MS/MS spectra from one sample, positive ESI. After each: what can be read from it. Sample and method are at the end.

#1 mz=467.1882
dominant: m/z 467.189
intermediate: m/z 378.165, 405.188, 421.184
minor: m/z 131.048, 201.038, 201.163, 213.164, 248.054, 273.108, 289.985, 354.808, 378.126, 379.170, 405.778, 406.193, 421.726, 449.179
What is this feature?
Ion C21H32NaO10+, likely [M+Na]+ of C21H32O10; structure open. (p = 0.92). Elutes at 77 s.
Annotated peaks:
467.189 = C21H32NaO10+ precursor
449.179 = C21H30NaO9+ (H2O lost)
421.184 = C20H30NaO8+ (CH2O2 lost)
405.188 = C20H30NaO7+ (CH2O3 lost)
273.108 = C14H18NaO4+ (C7H14O6 lost)
213.164 = C16H21+
131.048 = C9H7O+

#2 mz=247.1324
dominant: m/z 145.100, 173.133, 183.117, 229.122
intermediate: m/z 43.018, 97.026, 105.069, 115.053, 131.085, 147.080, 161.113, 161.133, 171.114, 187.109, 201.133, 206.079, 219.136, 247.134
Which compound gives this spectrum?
Ion formula C15H19O3+; adduct and structure open. (p = 1.00). Elutes at 62 s.
Annotated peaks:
247.134 = C15H19O3+ precursor
229.122 = C15H17O2+ (H2O lost)
183.117 = C14H15+ (CH2O2 + H2O lost)
173.133 = C13H17+ (C2H2O3 lost)
161.133 = C12H17+ (C3H2O3 lost)
147.080 = C10H11O+ (C5H8O2 lost)
145.100 = C11H13+ (C4H6O3 lost)
131.085 = C10H11+ (C5H8O3 lost)
115.053 = C9H7+ (C6H12O3 lost)
105.069 = C8H9+ (C7H10O3 lost)
43.018 = C2H3O+

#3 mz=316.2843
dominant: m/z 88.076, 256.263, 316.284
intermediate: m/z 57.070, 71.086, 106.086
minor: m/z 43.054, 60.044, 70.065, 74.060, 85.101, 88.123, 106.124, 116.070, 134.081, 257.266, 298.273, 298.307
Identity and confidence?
Ion formula C18H38NO3+; adduct and structure open. (p = 1.00). Elutes at 101 s.
Candidates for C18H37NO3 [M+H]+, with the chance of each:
25% N,N-bis(2-hydroxyethyl)tetradecanamide, CCCCCCCCCCCCCC(=O)N(CCO)CCO
75% not listed
Annotated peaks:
316.284 = C18H38NO3+ precursor
256.263 = C16H34NO+ (C2H4O2 lost)
134.081 = C5H12NO3+ (C13H26 lost)
106.086 = C4H12NO2+
88.076 = C4H10NO+
85.101 = C6H13+
74.060 = C3H8NO+
71.086 = C5H11+
70.065 = C4H8N+
57.070 = C4H9+
43.054 = C3H7+

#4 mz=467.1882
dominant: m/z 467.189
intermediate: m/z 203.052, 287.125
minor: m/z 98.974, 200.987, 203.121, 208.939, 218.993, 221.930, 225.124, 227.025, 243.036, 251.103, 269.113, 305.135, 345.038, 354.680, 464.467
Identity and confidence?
Ion C21H32NaO10+, likely [M+Na]+ of C21H32O10; structure open. (p = 0.94). Elutes at 60 s.
Annotated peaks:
467.189 = C21H32NaO10+ precursor
305.135 = C15H22NaO5+ (C6H10O5 lost)
287.125 = C15H20NaO4+ (C6H12O6 lost)
269.113 = C15H18NaO3+ (C6H14O7 lost)
203.052 = C6H12NaO6+

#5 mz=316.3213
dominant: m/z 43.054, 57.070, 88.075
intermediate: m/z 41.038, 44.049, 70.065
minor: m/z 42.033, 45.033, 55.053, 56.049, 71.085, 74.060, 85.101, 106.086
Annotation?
Ion C19H42NO2+, likely [M+H]+ of C19H41NO2; structure open. (p = 0.94). Elutes at 102 s.
Candidates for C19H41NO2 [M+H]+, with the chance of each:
44% 2-[2-hydroxyethyl(pentadecyl)amino]ethanol, CCCCCCCCCCCCCCCN(CCO)CCO
4% 2-[2-hydroxyethyl(13-methyltetradecyl)amino]ethanol, CC(C)CCCCCCCCCCCCN(CCO)CCO
52% not listed
Annotated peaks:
106.086 = C4H12NO2+
88.075 = C4H10NO+
74.060 = C3H8NO+
71.085 = C5H11+
70.065 = C4H8N+
57.070 = C4H9+
56.049 = C3H6N+
45.033 = C2H5O+
44.049 = C2H6N+
43.054 = C3H7+
42.033 = C2H4N+
41.038 = C3H5+

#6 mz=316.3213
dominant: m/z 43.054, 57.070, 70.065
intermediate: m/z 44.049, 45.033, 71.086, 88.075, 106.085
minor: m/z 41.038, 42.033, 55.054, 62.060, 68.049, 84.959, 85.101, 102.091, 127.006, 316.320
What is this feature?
Ion C19H42NO2+, likely [M+H]+ of C19H41NO2; structure open. (p = 0.94). Elutes at 113 s.
Candidates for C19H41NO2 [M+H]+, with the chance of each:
44% 2-[2-hydroxyethyl(pentadecyl)amino]ethanol, CCCCCCCCCCCCCCCN(CCO)CCO
4% 2-[2-hydroxyethyl(13-methyltetradecyl)amino]ethanol, CC(C)CCCCCCCCCCCCN(CCO)CCO
52% not listed
Annotated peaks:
316.320 = C19H42NO2+ precursor
106.085 = C4H12NO2+
102.091 = C5H12NO+
88.075 = C4H10NO+
71.086 = C5H11+
70.065 = C4H8N+
68.049 = C4H6N+
62.060 = C2H8NO+
57.070 = C4H9+
45.033 = C2H5O+
44.049 = C2H6N+
43.054 = C3H7+
42.033 = C2H4N+
41.038 = C3H5+

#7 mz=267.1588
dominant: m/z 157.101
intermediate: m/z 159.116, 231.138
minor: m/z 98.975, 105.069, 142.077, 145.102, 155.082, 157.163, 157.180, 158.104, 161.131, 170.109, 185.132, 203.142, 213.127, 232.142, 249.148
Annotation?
Ion formula C15H23O4+; adduct and structure open. (p = 1.00). Elutes at 84 s.
Annotated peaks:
231.138 = C15H19O2+ (2 H2O lost)
213.127 = C15H17O+ (3 H2O lost)
203.142 = C14H19O+ (CH2O2 + H2O lost)
185.132 = C14H17+ (CH6O4 lost)
161.131 = C12H17+ (C3H6O4 lost)
159.116 = C12H15+ (C3H8O4 lost)
157.101 = C12H13+ (C3H10O4 lost)

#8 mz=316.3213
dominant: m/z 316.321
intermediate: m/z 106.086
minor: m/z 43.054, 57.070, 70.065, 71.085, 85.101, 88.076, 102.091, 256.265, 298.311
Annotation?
Ion formula C19H42NO2+; adduct and structure open. (p = 1.00). Elutes at 112 s.
Annotated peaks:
316.321 = C19H42NO2+ precursor
298.311 = C19H40NO+ (H2O lost)
85.101 = C6H13+
71.085 = C5H11+
57.070 = C4H9+
43.054 = C3H7+

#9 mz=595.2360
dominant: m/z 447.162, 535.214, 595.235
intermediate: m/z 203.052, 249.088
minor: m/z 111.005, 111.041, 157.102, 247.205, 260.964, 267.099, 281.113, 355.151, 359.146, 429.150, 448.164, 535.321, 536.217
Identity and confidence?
Ion C27H40NaO13+, likely [M+Na]+ of C27H40O13; structure open. (p = 0.99). Elutes at 90 s.
Annotated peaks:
595.235 = C27H40NaO13+ precursor
535.214 = C25H36NaO11+ (C2H4O2 lost)
447.162 = C21H28NaO9+ (C6H12O4 lost)
429.150 = C21H26NaO8+ (C6H14O5 lost)
355.151 = C19H24NaO5+
249.088 = C15H14NaO2+
203.052 = C6H12NaO6+
111.041 = C4H8NaO2+
111.005 = C3H4NaO3+

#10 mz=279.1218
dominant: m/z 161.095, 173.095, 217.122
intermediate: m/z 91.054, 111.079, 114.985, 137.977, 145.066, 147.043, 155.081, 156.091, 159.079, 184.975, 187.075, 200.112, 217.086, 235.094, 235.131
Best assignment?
Ion C15H19O5+, likely [M+H]+ of C15H18O5; structure open. (p = 0.87). Elutes at 80 s.
Annotated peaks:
235.131 = C14H19O3+ (CO2 lost)
235.094 = C13H15O4+ (C2H4O lost)
217.122 = C14H17O2+ (CH2O3 lost)
217.086 = C13H13O3+ (C2H6O2 lost)
187.075 = C12H11O2+ (C3H8O3 lost)
173.095 = C12H13O+ (C3H6O4 lost)
161.095 = C11H13O+ (C4H6O4 lost)
159.079 = C11H11O+ (C4H8O4 lost)
147.043 = C9H7O2+ (C6H12O3 lost)
111.079 = C7H11O+ (C8H8O4 lost)
91.054 = C7H7+ (C8H12O5 lost)

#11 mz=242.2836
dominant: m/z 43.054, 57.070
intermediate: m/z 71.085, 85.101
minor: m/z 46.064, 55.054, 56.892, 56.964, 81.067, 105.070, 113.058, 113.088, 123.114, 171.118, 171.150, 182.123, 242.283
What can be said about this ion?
Ion formula C16H36N+; adduct and structure open. Likely class: Organonitrogen compounds. (p = 1.00). Elutes at 115 s.
Annotated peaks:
242.283 = C16H36N+ precursor
85.101 = C6H13+ (C10H23N lost)
71.085 = C5H11+ (C11H25N lost)
57.070 = C4H9+ (C12H27N lost)
55.054 = C4H7+ (C12H29N lost)
46.064 = C2H8N+ (C14H28 lost)
43.054 = C3H7+ (C13H29N lost)

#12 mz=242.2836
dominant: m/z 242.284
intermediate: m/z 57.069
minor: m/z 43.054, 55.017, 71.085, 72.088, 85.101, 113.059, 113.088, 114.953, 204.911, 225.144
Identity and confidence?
Ion formula C16H36N+; adduct and structure open. (p = 1.00). Elutes at 119 s.
Annotated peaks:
242.284 = C16H36N+ precursor
85.101 = C6H13+ (C10H23N lost)
71.085 = C5H11+ (C11H25N lost)
57.069 = C4H9+ (C12H27N lost)
43.054 = C3H7+ (C13H29N lost)

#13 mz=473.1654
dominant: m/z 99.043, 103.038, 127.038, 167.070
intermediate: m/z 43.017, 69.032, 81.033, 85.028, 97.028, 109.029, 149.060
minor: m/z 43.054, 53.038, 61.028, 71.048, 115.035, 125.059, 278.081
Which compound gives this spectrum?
Ion C21H29O12+, likely [M+H]+ of C21H28O12; structure open. (p = 0.98). Elutes at 88 s.
Annotated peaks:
167.070 = C9H11O3+
149.060 = C9H9O2+
127.038 = C6H7O3+
125.059 = C7H9O2+
109.029 = C6H5O2+
103.038 = C4H7O3+
99.043 = C5H7O2+
97.028 = C5H5O2+
85.028 = C4H5O2+
81.033 = C5H5O+
61.028 = C2H5O2+
53.038 = C4H5+
43.054 = C3H7+
43.017 = C2H3O+

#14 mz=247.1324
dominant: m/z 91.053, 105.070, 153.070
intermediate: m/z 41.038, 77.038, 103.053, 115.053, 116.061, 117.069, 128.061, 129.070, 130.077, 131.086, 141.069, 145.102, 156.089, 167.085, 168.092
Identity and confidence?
Ion formula C15H19O3+; adduct and structure open. (p = 1.00). Elutes at 60 s.
Annotated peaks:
168.092 = C13H12+•
167.085 = C13H11+ (C2H8O3 lost)
153.070 = C12H9+ (C3H10O3 lost)
145.102 = C11H13+ (C4H6O3 lost)
141.069 = C11H9+ (C4H10O3 lost)
131.086 = C10H11+ (C5H8O3 lost)
130.077 = C10H10+•
129.070 = C10H9+ (C5H10O3 lost)
128.061 = C10H8+•
117.069 = C9H9+ (C6H10O3 lost)
116.061 = C9H8+•
115.053 = C9H7+ (C6H12O3 lost)
105.070 = C8H9+ (C7H10O3 lost)
103.053 = C8H7+ (C7H12O3 lost)
91.053 = C7H7+ (C8H12O3 lost)
77.038 = C6H5+ (C9H14O3 lost)
41.038 = C3H5+

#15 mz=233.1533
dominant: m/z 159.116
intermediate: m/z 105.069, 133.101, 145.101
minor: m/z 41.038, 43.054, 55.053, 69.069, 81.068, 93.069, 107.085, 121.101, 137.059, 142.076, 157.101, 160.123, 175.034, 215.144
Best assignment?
Ion formula C15H21O2+; adduct and structure open. (p = 1.00). Elutes at 92 s.
Annotated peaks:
215.144 = C15H19O+ (H2O lost)
159.116 = C12H15+ (C3H6O2 lost)
157.101 = C12H13+ (C3H8O2 lost)
145.101 = C11H13+ (C4H8O2 lost)
137.059 = C8H9O2+ (C7H12 lost)
133.101 = C10H13+ (C5H8O2 lost)
121.101 = C9H13+ (C6H8O2 lost)
107.085 = C8H11+ (C7H10O2 lost)
105.069 = C8H9+ (C7H12O2 lost)
93.069 = C7H9+ (C8H12O2 lost)
81.068 = C6H9+ (C9H12O2 lost)
69.069 = C5H9+ (C10H12O2 lost)
55.053 = C4H7+ (C11H14O2 lost)
43.054 = C3H7+ (C12H14O2 lost)
41.038 = C3H5+ (C12H16O2 lost)

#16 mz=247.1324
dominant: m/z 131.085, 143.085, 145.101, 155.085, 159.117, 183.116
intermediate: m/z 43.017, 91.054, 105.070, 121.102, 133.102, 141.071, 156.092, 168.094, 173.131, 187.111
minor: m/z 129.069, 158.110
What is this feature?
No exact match. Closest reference: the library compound, CC1C(=O)CC2C3CCC(C(=O)O)C12CC3(C)CO ([M+H-H2O]+ 249.1485), shifted by -2.0157 (-H2). Ion formula C15H19O3+. The formula is firmer than the structure. Elutes at 60 s.
Annotated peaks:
183.116 = C14H15+ (CH2O2 + H2O lost)
173.131 = C13H17+ (C2H2O3 lost)
168.094 = C13H12+•
159.117 = C12H15+ (C3H4O3 lost)
156.092 = C12H12+•
155.085 = C12H11+ (C3H8O3 lost)
145.101 = C11H13+ (C4H6O3 lost)
143.085 = C11H11+ (C4H8O3 lost)
131.085 = C10H11+ (C5H8O3 lost)
129.069 = C10H9+ (C5H10O3 lost)
105.070 = C8H9+ (C7H10O3 lost)
91.054 = C7H7+ (C8H12O3 lost)

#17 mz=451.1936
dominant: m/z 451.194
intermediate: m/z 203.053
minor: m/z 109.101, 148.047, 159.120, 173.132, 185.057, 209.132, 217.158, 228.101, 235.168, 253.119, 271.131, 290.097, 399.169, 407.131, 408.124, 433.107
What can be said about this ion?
Ion C21H32NaO9+, likely [M+Na]+ of C21H32O9; structure open. (p = 0.99). Elutes at 83 s.
Annotated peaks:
451.194 = C21H32NaO9+ precursor
407.131 = C18H24NaO9+ (C3H8 lost)
271.131 = C15H20NaO3+ (C6H12O6 lost)
253.119 = C15H18NaO2+ (C6H14O7 lost)
235.168 = C15H23O2+
217.158 = C15H21O+
209.132 = C16H17+
203.053 = C6H12NaO6+
185.057 = C10H10NaO2+
173.132 = C13H17+
109.101 = C8H13+

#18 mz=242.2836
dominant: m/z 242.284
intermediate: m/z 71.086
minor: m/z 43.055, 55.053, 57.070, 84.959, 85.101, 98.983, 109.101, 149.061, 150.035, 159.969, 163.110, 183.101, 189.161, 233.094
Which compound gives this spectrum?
Ion formula C16H36N+; adduct and structure open. (p = 1.00). Elutes at 117 s.
Annotated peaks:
242.284 = C16H36N+ precursor
85.101 = C6H13+ (C10H23N lost)
71.086 = C5H11+ (C11H25N lost)
57.070 = C4H9+ (C12H27N lost)
55.053 = C4H7+ (C12H29N lost)
43.055 = C3H7+ (C13H29N lost)

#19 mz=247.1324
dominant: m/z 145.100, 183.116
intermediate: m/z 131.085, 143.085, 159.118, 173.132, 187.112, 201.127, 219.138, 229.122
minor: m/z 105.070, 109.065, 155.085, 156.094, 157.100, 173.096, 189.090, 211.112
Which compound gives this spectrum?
Ion formula C15H19O3+; adduct and structure open. (p = 1.00). Elutes at 60 s.
Annotated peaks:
229.122 = C15H17O2+ (H2O lost)
219.138 = C14H19O2+ (CO lost)
211.112 = C15H15O+ (2 H2O lost)
201.127 = C14H17O+ (CH2O2 lost)
189.090 = C12H13O2+ (C3H6O lost)
187.112 = C13H15O+ (C2H4O2 lost)
183.116 = C14H15+ (CH2O2 + H2O lost)
173.132 = C13H17+ (C2H2O3 lost)
173.096 = C12H13O+ (C3H6O2 lost)
159.118 = C12H15+ (C3H4O3 lost)
157.100 = C12H13+ (C3H6O3 lost)
156.094 = C12H12+•
155.085 = C12H11+ (C3H8O3 lost)
145.100 = C11H13+ (C4H6O3 lost)
143.085 = C11H11+ (C4H8O3 lost)
131.085 = C10H11+ (C5H8O3 lost)
109.065 = C7H9O+ (C8H10O2 lost)
105.070 = C8H9+ (C7H10O3 lost)

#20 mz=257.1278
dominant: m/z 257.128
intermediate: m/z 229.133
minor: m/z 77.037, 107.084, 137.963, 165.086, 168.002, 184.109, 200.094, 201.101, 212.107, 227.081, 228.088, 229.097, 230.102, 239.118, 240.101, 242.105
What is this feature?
Ion formula C15H17N2O2+; adduct and structure open. (p = 1.00). Elutes at 103 s.
Annotated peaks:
257.128 = C15H17N2O2+ precursor
242.105 = C14H14N2O2+•
240.101 = C15H14NO2+ (NH3 lost)
239.118 = C15H15N2O+ (H2O lost)
229.133 = C14H17N2O+ (CO lost)
229.097 = C13H13N2O2+ (C2H4 lost)
228.088 = C13H12N2O2+•
227.081 = C13H11N2O2+ (C2H6 lost)
212.107 = C14H14NO+ (CH3NO lost)
201.101 = C12H13N2O+ (C3H4O lost)
200.094 = C12H12N2O+•
107.084 = C8H11+ (C7H6N2O2 lost)

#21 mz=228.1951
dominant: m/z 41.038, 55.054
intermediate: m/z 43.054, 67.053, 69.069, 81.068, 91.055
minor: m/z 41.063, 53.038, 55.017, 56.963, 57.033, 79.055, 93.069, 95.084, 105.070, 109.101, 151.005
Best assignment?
Ion formula C13H26NO2+; adduct and structure open. (p = 0.99). Elutes at 112 s.
Annotated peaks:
109.101 = C8H13+ (C5H13NO2 lost)
105.070 = C8H9+ (C5H17NO2 lost)
95.084 = C7H11+ (C6H15NO2 lost)
93.069 = C7H9+ (C6H17NO2 lost)
91.055 = C7H7+ (C6H19NO2 lost)
69.069 = C5H9+ (C8H17NO2 lost)
67.053 = C5H7+ (C8H19NO2 lost)
57.033 = C3H5O+ (C10H21NO lost)
55.054 = C4H7+ (C9H19NO2 lost)
55.017 = C3H3O+ (C10H23NO lost)
53.038 = C4H5+ (C9H21NO2 lost)
43.054 = C3H7+ (C10H19NO2 lost)
41.038 = C3H5+ (C10H21NO2 lost)

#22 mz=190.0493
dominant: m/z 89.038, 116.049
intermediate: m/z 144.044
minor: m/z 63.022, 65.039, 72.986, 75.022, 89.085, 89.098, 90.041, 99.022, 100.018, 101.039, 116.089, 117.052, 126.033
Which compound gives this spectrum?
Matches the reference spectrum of Kynurenic acid. Formula C10H7NO3, ion [M+H]+, structure O=C(O)c1cc(=O)c2ccccc2[nH]1. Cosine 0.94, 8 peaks. Elutes at 75 s.
Annotated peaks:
144.044 = C9H6NO+ (CH2O2 lost)
116.049 = C8H6N+ (C2H2O3 lost)
101.039 = C8H5+ (C2H3NO3 lost)
89.038 = C7H5+ (C3H3NO3 lost)
65.039 = C5H5+ (C5H3NO3 lost)
63.022 = C5H3+ (C5H5NO3 lost)

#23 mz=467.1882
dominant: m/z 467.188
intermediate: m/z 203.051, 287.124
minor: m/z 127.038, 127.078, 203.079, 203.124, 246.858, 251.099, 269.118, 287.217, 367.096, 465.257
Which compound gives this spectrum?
Ion C21H32NaO10+, likely [M+Na]+ of C21H32O10; structure open. (p = 0.92). Elutes at 65 s.
Annotated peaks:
467.188 = C21H32NaO10+ precursor
287.124 = C15H20NaO4+ (C6H12O6 lost)
203.051 = C6H12NaO6+
127.038 = C6H7O3+

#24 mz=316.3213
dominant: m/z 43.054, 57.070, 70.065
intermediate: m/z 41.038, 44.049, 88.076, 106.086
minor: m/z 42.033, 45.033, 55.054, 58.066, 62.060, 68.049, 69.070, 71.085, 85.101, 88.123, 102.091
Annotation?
Ion C19H42NO2+, likely [M+H]+ of C19H41NO2; structure open. (p = 0.94). Elutes at 106 s.
Candidates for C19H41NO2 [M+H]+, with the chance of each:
44% 2-[2-hydroxyethyl(pentadecyl)amino]ethanol, CCCCCCCCCCCCCCCN(CCO)CCO
4% 2-[2-hydroxyethyl(13-methyltetradecyl)amino]ethanol, CC(C)CCCCCCCCCCCCN(CCO)CCO
52% not listed
Annotated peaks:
106.086 = C4H12NO2+
102.091 = C5H12NO+
88.076 = C4H10NO+
71.085 = C5H11+
70.065 = C4H8N+
57.070 = C4H9+
45.033 = C2H5O+
44.049 = C2H6N+
43.054 = C3H7+
42.033 = C2H4N+
41.038 = C3H5+

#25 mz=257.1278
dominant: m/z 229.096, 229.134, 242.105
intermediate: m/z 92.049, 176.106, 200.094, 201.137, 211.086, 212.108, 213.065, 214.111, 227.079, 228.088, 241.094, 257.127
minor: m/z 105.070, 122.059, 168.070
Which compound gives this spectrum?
Ion formula C15H17N2O2+; adduct and structure open. (p = 1.00). Elutes at 103 s.
Annotated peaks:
257.127 = C15H17N2O2+ precursor
242.105 = C14H14N2O2+•
229.134 = C14H17N2O+ (CO lost)
229.096 = C13H13N2O2+ (C2H4 lost)
228.088 = C13H12N2O2+•
227.079 = C13H11N2O2+ (C2H6 lost)
213.065 = C12H9N2O2+ (C3H8 lost)
211.086 = C13H11N2O+ (C2H6O lost)
201.137 = C13H17N2+ (C2O2 lost)
200.094 = C12H12N2O+•
176.106 = C11H14NO+ (C4H3NO lost)
122.059 = C7H8NO+ (C8H9NO lost)
105.070 = C8H9+ (C7H8N2O2 lost)
92.049 = C6H6N+ (C9H11NO2 lost)

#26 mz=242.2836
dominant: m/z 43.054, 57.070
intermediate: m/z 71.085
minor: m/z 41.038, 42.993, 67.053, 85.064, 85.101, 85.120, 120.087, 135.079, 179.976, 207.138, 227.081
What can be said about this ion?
Ion formula C16H36N+; adduct and structure open. (p = 1.00). Elutes at 117 s.
Annotated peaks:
85.101 = C6H13+ (C10H23N lost)
71.085 = C5H11+ (C11H25N lost)
57.070 = C4H9+ (C12H27N lost)
43.054 = C3H7+ (C13H29N lost)
41.038 = C3H5+

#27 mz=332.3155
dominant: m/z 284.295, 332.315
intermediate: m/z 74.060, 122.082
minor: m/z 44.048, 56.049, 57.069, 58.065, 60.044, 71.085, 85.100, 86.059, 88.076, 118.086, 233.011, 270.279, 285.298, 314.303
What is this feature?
Ion formula C19H42NO3+; adduct and structure open. (p = 0.97). Elutes at 108 s.
Annotated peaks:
332.315 = C19H42NO3+ precursor
314.303 = C19H40NO2+ (H2O lost)
284.295 = C18H38NO+ (CH4O2 lost)
270.279 = C17H36NO+ (C2H6O2 lost)
122.082 = C4H12NO3+
118.086 = C5H12NO2+
88.076 = C4H10NO+
86.059 = C4H8NO+
85.100 = C6H13+
74.060 = C3H8NO+
71.085 = C5H11+
60.044 = C2H6NO+
58.065 = C3H8N+
57.069 = C4H9+
56.049 = C3H6N+
44.048 = C2H6N+

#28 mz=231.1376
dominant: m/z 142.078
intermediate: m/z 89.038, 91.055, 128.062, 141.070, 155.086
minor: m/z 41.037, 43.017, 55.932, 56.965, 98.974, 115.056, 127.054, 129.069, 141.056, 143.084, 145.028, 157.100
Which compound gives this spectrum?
Ion formula C15H19O2+; adduct and structure open. (p = 0.99). Elutes at 84 s.
Annotated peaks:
157.100 = C12H13+ (C3H6O2 lost)
145.028 = C9H5O2+ (C6H14 lost)
142.078 = C11H10+•
141.070 = C11H9+ (C4H10O2 lost)
129.069 = C10H9+ (C5H10O2 lost)
128.062 = C10H8+•
127.054 = C10H7+ (C5H12O2 lost)
91.055 = C7H7+ (C8H12O2 lost)
89.038 = C7H5+ (C8H14O2 lost)
43.017 = C2H3O+ (C13H16O lost)
41.037 = C3H5+ (C12H14O2 lost)

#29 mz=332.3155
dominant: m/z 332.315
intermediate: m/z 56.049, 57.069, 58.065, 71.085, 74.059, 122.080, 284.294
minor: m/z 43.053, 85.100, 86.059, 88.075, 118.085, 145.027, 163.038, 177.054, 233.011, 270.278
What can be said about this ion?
Ion formula C19H42NO3+; adduct and structure open. (p = 0.95). Elutes at 105 s.
Candidates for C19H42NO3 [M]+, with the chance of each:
15% CCCCCCCCCCCCCCC[N+](O)(CCO)CCO (in silico)
85% not listed
Annotated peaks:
332.315 = C19H42NO3+ precursor
284.294 = C18H38NO+ (CH4O2 lost)
270.278 = C17H36NO+ (C2H6O2 lost)
122.080 = C4H12NO3+
118.085 = C5H12NO2+
88.075 = C4H10NO+
86.059 = C4H8NO+
85.100 = C6H13+
74.059 = C3H8NO+
71.085 = C5H11+
58.065 = C3H8N+
57.069 = C4H9+
56.049 = C3H6N+
43.053 = C3H7+

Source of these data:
Organism: Thapsia garganica
Preparation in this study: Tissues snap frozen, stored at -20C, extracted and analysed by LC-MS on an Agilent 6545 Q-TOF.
Data set: Thapsia Chemical Defense
